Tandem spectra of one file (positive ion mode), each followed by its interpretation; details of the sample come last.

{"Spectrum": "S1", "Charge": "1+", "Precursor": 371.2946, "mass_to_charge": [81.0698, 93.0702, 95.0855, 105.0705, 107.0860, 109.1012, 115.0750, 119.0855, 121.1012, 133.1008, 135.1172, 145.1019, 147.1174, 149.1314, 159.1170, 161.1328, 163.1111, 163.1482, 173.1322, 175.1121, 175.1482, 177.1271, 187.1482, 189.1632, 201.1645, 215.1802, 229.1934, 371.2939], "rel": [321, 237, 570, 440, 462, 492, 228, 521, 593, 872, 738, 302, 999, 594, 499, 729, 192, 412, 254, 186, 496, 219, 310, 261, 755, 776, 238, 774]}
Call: Composition C25H39O2+; not identified further. Observed at 7.2 min.
Assigned peaks: 371.2939 C25H39O2+ precursor | 215.1802 C16H23+ | 201.1645 C15H21+ | 189.1632 C14H21+ | 187.1482 C14H19+ | 177.1271 C12H17O+ | 175.1482 C13H19+ | 175.1121 C12H15O+ | 173.1322 C13H17+ | 163.1482 C12H19+ | 163.1111 C11H15O+ | 161.1328 C12H17+ | 159.1170 C12H15+ | 147.1174 C11H15+ | 145.1019 C11H13+ | 135.1172 C10H15+ | 133.1008 C10H13+ | 121.1012 C9H13+ | 119.0855 C9H11+ | 115.0750 C6H11O2+ | 109.1012 C8H13+ | 107.0860 C8H11+ | 105.0705 C8H9+ | 95.0855 C7H11+ | 93.0702 C7H9+ | 81.0698 C6H9+

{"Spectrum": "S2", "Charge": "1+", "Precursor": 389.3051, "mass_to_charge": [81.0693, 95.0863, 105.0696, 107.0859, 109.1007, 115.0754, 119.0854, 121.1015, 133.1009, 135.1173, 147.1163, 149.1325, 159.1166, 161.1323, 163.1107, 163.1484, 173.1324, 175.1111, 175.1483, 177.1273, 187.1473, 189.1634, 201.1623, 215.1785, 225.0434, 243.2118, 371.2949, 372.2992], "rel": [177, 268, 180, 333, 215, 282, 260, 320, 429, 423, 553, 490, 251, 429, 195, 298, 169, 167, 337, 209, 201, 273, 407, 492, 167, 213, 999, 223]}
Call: Composition C25H41O3+; not identified further. Observed at 7.2 min.
Assigned peaks: 371.2949 C25H39O2+ loss of H2O | 243.2118 C18H27+ | 189.1634 C14H21+ | 187.1473 C14H19+ | 177.1273 C12H17O+ | 175.1483 C13H19+ | 175.1111 C12H15O+ | 173.1324 C13H17+ | 163.1484 C12H19+ | 161.1323 C12H17+ | 159.1166 C12H15+ | 149.1325 C11H17+ | 147.1163 C11H15+ | 135.1173 C10H15+ | 133.1009 C10H13+ | 121.1015 C9H13+ | 119.0854 C9H11+ | 115.0754 C6H11O2+ | 109.1007 C8H13+ | 107.0859 C8H11+ | 105.0696 C8H9+ | 95.0863 C7H11+ | 81.0693 C6H9+
Ranked candidates for C25H42O4 [M+H-H2O]+: Methyl Deoxycholate, COC(=O)CCC(C)C1CCC2C3CCC4CC(O)CCC4(C)C3CC(O)C12C (0.23) | COC1CCC2(C)C(CCC3C2CC(O)C2(C)C(C(C)CCC(=O)O)CCC32)C1 (0.03) | none of these (0.74)

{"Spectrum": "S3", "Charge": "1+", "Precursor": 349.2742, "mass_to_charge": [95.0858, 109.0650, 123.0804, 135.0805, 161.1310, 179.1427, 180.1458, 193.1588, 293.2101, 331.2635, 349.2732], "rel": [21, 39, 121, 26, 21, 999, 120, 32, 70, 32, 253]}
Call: Composition C22H37O3+; not identified further. Observed at 7.3 min.
Assigned peaks: 349.2732 C22H37O3+ precursor | 179.1427 C12H19O+ | 123.0804 C8H11O+

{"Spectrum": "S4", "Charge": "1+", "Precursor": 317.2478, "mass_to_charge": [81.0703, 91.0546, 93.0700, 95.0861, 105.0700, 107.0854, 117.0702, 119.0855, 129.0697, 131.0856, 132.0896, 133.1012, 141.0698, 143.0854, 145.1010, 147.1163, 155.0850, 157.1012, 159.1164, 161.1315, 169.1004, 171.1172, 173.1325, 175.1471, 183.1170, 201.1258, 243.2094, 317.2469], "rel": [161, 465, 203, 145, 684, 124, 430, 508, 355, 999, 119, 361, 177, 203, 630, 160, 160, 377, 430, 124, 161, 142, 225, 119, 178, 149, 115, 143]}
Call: Composition C21H33O2+; not identified further. Observed at 7.7 min.
Assigned peaks: 317.2469 C21H33O2+ precursor | 173.1325 C13H17+ | 171.1172 C13H15+ | 169.1004 C13H13+ | 159.1164 C12H15+ | 157.1012 C12H13+ | 155.0850 C12H11+ | 147.1163 C11H15+ | 145.1010 C11H13+ | 143.0854 C11H11+ | 141.0698 C11H9+ | 133.1012 C10H13+ | 131.0856 C10H11+ | 129.0697 C10H9+ | 119.0855 C9H11+ | 117.0702 C9H9+ | 107.0854 C8H11+ | 105.0700 C8H9+ | 95.0861 C7H11+ | 93.0700 C7H9+ | 91.0546 C7H7+ | 81.0703 C6H9+

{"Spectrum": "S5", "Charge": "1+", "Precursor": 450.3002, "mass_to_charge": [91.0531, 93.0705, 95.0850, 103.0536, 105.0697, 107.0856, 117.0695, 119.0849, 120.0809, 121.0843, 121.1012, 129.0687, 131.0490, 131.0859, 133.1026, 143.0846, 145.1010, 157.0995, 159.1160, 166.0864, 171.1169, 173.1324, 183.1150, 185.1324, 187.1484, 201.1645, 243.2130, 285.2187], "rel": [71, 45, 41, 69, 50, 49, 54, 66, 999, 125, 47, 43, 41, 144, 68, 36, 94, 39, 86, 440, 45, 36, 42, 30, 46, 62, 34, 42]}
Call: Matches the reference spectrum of FA 20:5 amide of phenylalanine: C29H39NO3, ion [M+H]+. The chain is known only by its carbons and double bonds. Observed at 7.8 min.
Assigned peaks: 201.1645 C15H21+ | 187.1484 C14H19+ | 185.1324 C14H17+ | 173.1324 C13H17+ | 171.1169 C13H15+ | 166.0864 C9H12NO2+ | 159.1160 C12H15+ | 145.1010 C11H13+ | 131.0859 C10H11+ | 131.0490 C9H7O+ | 120.0809 C8H10N+ | 119.0849 C9H11+ | 117.0695 C9H9+ | 107.0856 C8H11+ | 105.0697 C8H9+ | 103.0536 C8H7+ | 95.0850 C7H11+ | 93.0705 C7H9+

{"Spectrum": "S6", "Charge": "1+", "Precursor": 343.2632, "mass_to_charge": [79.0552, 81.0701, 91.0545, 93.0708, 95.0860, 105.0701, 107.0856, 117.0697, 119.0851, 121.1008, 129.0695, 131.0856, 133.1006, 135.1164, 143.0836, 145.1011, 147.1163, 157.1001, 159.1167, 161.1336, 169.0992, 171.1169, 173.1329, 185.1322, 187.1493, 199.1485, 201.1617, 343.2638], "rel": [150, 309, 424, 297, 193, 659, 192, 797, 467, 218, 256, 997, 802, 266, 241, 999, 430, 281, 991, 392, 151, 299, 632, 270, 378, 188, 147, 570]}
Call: Composition C23H35O2+; not identified further. Observed at 7.9 min.
Assigned peaks: 343.2638 C23H35O2+ precursor | 199.1485 C15H19+ | 185.1322 C14H17+ | 173.1329 C13H17+ | 171.1169 C13H15+ | 159.1167 C12H15+ | 147.1163 C11H15+ | 145.1011 C11H13+ | 135.1164 C10H15+ | 133.1006 C10H13+ | 131.0856 C10H11+ | 129.0695 C10H9+ | 121.1008 C9H13+ | 119.0851 C9H11+ | 117.0697 C9H9+ | 107.0856 C8H11+ | 105.0701 C8H9+ | 95.0860 C7H11+ | 93.0708 C7H9+ | 91.0545 C7H7+ | 81.0701 C6H9+ | 79.0552 C6H7+

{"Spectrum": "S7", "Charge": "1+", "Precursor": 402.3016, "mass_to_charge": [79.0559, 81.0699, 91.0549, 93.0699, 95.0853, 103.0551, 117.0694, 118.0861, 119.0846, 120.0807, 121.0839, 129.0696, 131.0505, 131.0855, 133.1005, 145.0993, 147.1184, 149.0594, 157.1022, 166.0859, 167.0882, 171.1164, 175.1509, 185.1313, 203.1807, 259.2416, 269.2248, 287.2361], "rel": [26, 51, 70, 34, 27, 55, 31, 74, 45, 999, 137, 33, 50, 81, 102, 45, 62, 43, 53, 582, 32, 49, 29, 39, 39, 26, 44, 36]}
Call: Ion C25H40NO3+, likely [M+H]+ of C25H39NO3; structure open. Observed at 7.9 min.
Assigned peaks: 171.1164 C13H15+ | 166.0859 C9H12NO2+ | 157.1022 C12H13+ | 149.0594 C9H9O2+ | 133.1005 C10H13+ | 131.0855 C10H11+ | 120.0807 C8H10N+ | 118.0861 C5H12NO2+ | 103.0551 C8H7+ | 91.0549 C7H7+ | 81.0699 C6H9+

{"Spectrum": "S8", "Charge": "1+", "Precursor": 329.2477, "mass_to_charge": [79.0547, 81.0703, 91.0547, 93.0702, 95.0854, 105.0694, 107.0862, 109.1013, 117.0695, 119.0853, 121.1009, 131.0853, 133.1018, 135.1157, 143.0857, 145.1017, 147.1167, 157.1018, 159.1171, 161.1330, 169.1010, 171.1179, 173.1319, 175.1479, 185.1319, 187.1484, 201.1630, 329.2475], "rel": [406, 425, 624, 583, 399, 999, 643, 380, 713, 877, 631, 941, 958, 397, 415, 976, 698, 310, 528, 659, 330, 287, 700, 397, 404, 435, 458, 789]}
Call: Composition C22H33O2+; not identified further. Observed at 8.0 min.
Assigned peaks: 329.2475 C22H33O2+ precursor | 201.1630 C15H21+ | 187.1484 C14H19+ | 185.1319 C14H17+ | 175.1479 C13H19+ | 173.1319 C13H17+ | 171.1179 C13H15+ | 169.1010 C13H13+ | 161.1330 C12H17+ | 159.1171 C12H15+ | 157.1018 C12H13+ | 147.1167 C11H15+ | 145.1017 C11H13+ | 143.0857 C11H11+ | 133.1018 C10H13+ | 131.0853 C10H11+ | 121.1009 C9H13+ | 119.0853 C9H11+ | 117.0695 C9H9+ | 109.1013 C8H13+ | 107.0862 C8H11+ | 105.0694 C8H9+ | 95.0854 C7H11+ | 93.0702 C7H9+ | 91.0547 C7H7+ | 81.0703 C6H9+ | 79.0547 C6H7+

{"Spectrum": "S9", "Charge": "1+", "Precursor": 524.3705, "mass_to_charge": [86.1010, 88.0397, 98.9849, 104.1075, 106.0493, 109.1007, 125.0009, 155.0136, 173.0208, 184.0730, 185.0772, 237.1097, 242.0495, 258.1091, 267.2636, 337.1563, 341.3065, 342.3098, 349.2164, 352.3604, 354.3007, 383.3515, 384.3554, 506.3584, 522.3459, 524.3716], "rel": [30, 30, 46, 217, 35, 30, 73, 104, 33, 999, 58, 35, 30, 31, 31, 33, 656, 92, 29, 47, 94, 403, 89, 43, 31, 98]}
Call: Composition C26H55NO7P+; not identified further. Observed at 8.1 min.
Assigned peaks: 524.3716 C26H55NO7P+ precursor | 383.3515 C24H47O3+ | 354.3007 C21H40NO3+ | 184.0730 C5H15NO4P+ | 104.1075 C5H14NO+ | 98.9849 H4O4P+

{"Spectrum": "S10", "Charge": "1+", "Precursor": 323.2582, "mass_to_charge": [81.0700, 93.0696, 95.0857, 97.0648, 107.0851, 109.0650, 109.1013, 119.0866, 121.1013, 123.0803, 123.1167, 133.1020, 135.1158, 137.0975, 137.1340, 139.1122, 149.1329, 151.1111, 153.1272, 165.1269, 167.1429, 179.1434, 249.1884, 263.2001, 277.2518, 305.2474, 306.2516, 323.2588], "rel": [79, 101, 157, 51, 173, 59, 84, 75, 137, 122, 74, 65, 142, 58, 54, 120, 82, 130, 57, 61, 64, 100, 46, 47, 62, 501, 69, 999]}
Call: Ion C20H35O3+, likely [M+H]+ of C20H34O3; structure open. Observed at 8.2 min.
Assigned peaks: 323.2588 C20H35O3+ precursor | 305.2474 C20H33O2+ loss of H2O | 277.2518 C19H33O+ loss of CH2O2 | 263.2001 C17H27O2+ loss of C3H8O | 179.1434 C12H19O+ | 167.1429 C11H19O+ | 165.1269 C11H17O+ | 153.1272 C10H17O+ | 151.1111 C10H15O+ | 149.1329 C11H17+ | 139.1122 C9H15O+ | 133.1020 C10H13+ | 123.1167 C9H15+ | 123.0803 C8H11O+ | 121.1013 C9H13+ | 109.1013 C8H13+ | 109.0650 C7H9O+ | 107.0851 C8H11+ | 97.0648 C6H9O+ | 95.0857 C7H11+ | 93.0696 C7H9+ | 81.0700 C6H9+
Ranked candidates for C20H34O3 [M+H]+: CCCc1oc(CCCCCCCCCCC(=O)O)c(C)c1C (0.47) | CC1=C(CCC(C)CCCC(C)CC(=O)O)C(C)(C)CCC1=O (0.04) | none of these (0.49)

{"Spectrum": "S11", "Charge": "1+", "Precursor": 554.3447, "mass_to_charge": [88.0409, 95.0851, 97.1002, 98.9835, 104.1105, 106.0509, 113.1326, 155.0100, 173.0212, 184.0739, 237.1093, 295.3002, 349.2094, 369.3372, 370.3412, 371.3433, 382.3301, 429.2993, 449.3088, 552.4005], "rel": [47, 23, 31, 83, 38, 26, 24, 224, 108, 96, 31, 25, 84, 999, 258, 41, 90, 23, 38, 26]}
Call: Composition C26H53NO9P+; not identified further. Observed at 8.3 min.
Assigned peaks: 369.3372 C23H45O3+ | 184.0739 C5H15NO4P+ | 173.0212 C3H10O6P+ | 155.0100 C3H8O5P+ | 98.9835 H4O4P+

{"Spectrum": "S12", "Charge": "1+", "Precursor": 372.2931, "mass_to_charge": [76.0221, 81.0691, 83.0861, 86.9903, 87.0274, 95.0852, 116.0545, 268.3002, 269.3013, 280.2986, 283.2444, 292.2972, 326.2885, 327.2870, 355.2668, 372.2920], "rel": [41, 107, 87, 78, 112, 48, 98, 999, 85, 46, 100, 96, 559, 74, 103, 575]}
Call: Ion C21H42NO2S+, likely [M+H]+ of C21H41NO2S; structure open. Observed at 8.3 min.
Assigned peaks: 372.2920 C21H42NO2S+ precursor | 355.2668 C21H39O2S+ loss of NH3 | 326.2885 C20H40NS+ loss of CH2O2 | 268.3002 C18H38N+ | 95.0852 C7H11+ | 86.9903 C3H3OS+ | 83.0861 C6H11+ | 81.0691 C6H9+ | 76.0221 C2H6NS+
Ranked candidates for C21H41NO2S [M+H]+: CCCCCCCCCCCCCCCCCC1NC(C(=O)O)CS1 (in silico) (0.22) | none of these (0.78)

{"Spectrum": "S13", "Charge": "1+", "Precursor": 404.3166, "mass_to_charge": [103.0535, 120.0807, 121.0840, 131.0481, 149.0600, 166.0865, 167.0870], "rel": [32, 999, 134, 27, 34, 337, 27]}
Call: Putatively Phe-C16:0 (C25H41NO3, [M+H]+): CCCCCCCCCCCCCCCC(=O)NC(Cc1ccccc1)C(=O)O The isomer FA 16:0 amide of phenylalanine fits about as well. Observed at 8.4 min.
Assigned peaks: 166.0865 C9H12NO2+ | 149.0600 C9H9O2+ | 120.0807 C8H10N+ | 103.0535 C8H7+

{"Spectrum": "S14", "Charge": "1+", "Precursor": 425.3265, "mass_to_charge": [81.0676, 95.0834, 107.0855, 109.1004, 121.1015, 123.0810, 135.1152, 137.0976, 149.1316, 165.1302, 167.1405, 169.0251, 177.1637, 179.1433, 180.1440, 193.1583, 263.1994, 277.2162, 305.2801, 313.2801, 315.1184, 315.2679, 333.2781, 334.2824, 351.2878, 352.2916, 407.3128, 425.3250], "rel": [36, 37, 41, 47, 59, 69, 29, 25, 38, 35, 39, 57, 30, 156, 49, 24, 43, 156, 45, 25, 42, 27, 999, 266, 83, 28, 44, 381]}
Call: Ion C25H45O5+, likely [M+H]+ of C25H44O5; structure open. Observed at 8.4 min.
Assigned peaks: 425.3250 C25H45O5+ precursor | 333.2781 C22H37O2+ loss of C3H8O3 | 277.2162 C18H29O2+ | 179.1433 C12H19O+ | 123.0810 C8H11O+ | 121.1015 C9H13+ | 109.1004 C8H13+ | 107.0855 C8H11+
Ranked candidates for C25H44O5 [M+H]+: CCCCCc1oc(CCCCCCCCCCC(=O)OCC(O)CO)c(C)c1C (in silico) (0.16) | CCCCCc1oc(CCCCCCCCCCC(=O)OC(CO)CO)c(C)c1C (in silico) (0.05) | none of these (0.79)

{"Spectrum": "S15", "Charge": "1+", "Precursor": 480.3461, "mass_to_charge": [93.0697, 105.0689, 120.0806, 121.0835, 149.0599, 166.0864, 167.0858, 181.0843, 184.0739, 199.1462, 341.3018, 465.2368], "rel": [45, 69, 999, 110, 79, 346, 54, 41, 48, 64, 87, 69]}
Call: Ion C31H46NO3+, likely [M+H]+ of C31H45NO3; structure open. Class: Carboxylic acids and derivatives. Observed at 8.5 min.
Assigned peaks: 167.0858 C13H11+ | 166.0864 C9H12NO2+ | 149.0599 C9H9O2+ | 120.0806 C8H10N+ | 93.0697 C7H9+

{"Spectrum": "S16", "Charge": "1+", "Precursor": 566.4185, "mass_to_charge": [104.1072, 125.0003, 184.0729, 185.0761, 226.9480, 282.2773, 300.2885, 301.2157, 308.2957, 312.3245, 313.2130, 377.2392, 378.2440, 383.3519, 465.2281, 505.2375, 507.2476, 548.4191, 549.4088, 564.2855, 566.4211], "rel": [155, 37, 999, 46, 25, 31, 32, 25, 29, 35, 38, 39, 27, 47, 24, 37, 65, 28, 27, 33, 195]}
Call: Level 3: LPC 21:0 | C29H60NO7P | [M+H]+. Branching and the place of the chain on the backbone are not determined. Observed at 8.5 min.
Assigned peaks: 566.4211 C29H61NO7P+ precursor | 383.3519 C24H47O3+ | 184.0729 C5H15NO4P+ | 104.1072 C5H14NO+

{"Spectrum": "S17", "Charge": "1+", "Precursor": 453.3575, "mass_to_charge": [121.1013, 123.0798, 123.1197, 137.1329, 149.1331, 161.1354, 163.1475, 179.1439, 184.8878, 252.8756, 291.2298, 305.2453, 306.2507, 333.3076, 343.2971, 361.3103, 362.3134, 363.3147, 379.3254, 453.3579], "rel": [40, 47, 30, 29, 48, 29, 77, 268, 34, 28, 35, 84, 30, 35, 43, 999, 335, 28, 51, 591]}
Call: Composition C27H49O5+; not identified further. Observed at 9.0 min.
Assigned peaks: 453.3579 C27H49O5+ precursor | 361.3103 C24H41O2+ loss of C3H8O3 | 179.1439 C12H19O+ | 163.1475 C12H19+ | 149.1331 C11H17+ | 123.0798 C8H11O+

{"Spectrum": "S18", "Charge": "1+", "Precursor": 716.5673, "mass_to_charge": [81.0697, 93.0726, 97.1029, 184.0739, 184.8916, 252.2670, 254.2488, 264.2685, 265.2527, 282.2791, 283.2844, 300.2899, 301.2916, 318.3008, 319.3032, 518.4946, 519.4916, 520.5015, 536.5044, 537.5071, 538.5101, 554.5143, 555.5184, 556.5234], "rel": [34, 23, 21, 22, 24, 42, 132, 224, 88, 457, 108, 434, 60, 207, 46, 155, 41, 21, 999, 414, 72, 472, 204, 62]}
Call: Ion C40H78NO9+, likely [M+H]+ of C40H77NO9; structure open. Class: Sphingolipids. Observed at 9.4 min.
Assigned peaks: 554.5143 C34H68NO4+ | 536.5044 C34H66NO3+ | 519.4916 C38H63+ | 518.4946 C34H64NO2+ | 318.3008 C18H40NO3+ | 300.2899 C18H38NO2+ | 282.2791 C18H36NO+ | 265.2527 C18H33O+ | 264.2685 C18H34N+ | 254.2488 C16H32NO+

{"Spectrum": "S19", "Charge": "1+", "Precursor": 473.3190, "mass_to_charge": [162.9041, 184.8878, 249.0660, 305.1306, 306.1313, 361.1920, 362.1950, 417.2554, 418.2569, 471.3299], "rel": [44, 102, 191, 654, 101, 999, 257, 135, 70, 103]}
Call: Ion C29H46O3P+, likely [M+H]+ of C29H45O3P; structure open. Observed at 9.4 min.
Assigned peaks: 417.2554 C25H38O3P+ loss of C4H8 | 361.1920 C21H30O3P+ | 305.1306 C17H22O3P+
Ranked candidates for C29H45O3P [M+H]+: CC(C)(C)c1ccc(OP(C)(=O)Oc2ccc(C(C)(C)C)cc2C(C)(C)C)c(C(C)(C)C)c1 (0.25) | bis(2,4-ditert-butylphenyl) methyl phosphite, COP(Oc1ccc(C(C)(C)C)cc1C(C)(C)C)Oc1ccc(C(C)(C)C)cc1C(C)(C)C (0.14) | Cc1cc(C(C)(C)C)c(OP(O)Oc2ccc(C(C)(C)C)cc2C(C)(C)C)c(C(C)(C)C)c1 (0.11) | none of these (0.50)

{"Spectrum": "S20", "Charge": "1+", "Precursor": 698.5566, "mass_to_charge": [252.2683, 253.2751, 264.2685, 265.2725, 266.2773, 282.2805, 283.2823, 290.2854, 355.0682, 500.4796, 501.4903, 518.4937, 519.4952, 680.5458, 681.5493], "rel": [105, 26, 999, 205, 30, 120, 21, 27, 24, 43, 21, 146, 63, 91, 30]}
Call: hexosylceramide; HexCer 18:1;O2/16:1; C40H75NO8; [M+H]+. Observed at 9.8 min.
Assigned peaks: 680.5458 C40H74NO7+ loss of H2O | 518.4937 C34H64NO2+ | 264.2685 C18H34N+ | 252.2683 C17H34N+

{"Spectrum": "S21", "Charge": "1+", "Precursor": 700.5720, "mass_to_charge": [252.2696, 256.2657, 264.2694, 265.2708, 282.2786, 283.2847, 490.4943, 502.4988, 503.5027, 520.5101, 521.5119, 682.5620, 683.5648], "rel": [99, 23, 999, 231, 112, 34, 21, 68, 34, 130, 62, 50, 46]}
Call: Lipid: HexCer 18:1;O2/16:0 (C40H77NO8, [M+H]+). Double-bond positions are not determined. Observed at 10.0 min.
Assigned peaks: 682.5620 C40H76NO7+ loss of H2O | 520.5101 C34H66NO2+ | 502.4988 C34H64NO+ | 282.2786 C18H36NO+ | 264.2694 C18H34N+ | 252.2696 C17H34N+

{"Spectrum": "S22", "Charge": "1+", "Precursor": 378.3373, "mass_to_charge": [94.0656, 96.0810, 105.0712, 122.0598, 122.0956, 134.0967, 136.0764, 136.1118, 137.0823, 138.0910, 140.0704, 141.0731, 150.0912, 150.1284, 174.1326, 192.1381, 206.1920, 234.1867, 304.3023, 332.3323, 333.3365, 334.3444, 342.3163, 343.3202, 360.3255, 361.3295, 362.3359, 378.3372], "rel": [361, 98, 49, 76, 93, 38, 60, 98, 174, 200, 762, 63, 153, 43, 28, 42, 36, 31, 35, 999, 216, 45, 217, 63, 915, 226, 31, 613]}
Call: Ion C24H44NO2+, likely [M+H]+ of C24H43NO2; structure open. Observed at 10.0 min.
Assigned peaks: 378.3372 C24H44NO2+ precursor | 360.3255 C24H42NO+ loss of H2O | 342.3163 C24H40N+ loss of 2 H2O | 332.3323 C23H42N+ loss of CH2O2 | 192.1381 C12H18NO+ | 150.1284 C10H16N+ | 150.0912 C9H12NO+ | 140.0704 C7H10NO2+ | 138.0910 C8H12NO+ | 136.1118 C9H14N+ | 136.0764 C8H10NO+ | 122.0956 C8H12N+ | 122.0598 C7H8NO+ | 96.0810 C6H10N+ | 94.0656 C6H8N+

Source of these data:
Organism: Kyphosus vaigiensis
Mass spectrometer: maXis
Preparation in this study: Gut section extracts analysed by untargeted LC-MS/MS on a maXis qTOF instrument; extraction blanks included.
Treatment: mixed Sargassum and Gracilaria diet
Material: gut (foregut or midgut)
Setting: farmed
Title: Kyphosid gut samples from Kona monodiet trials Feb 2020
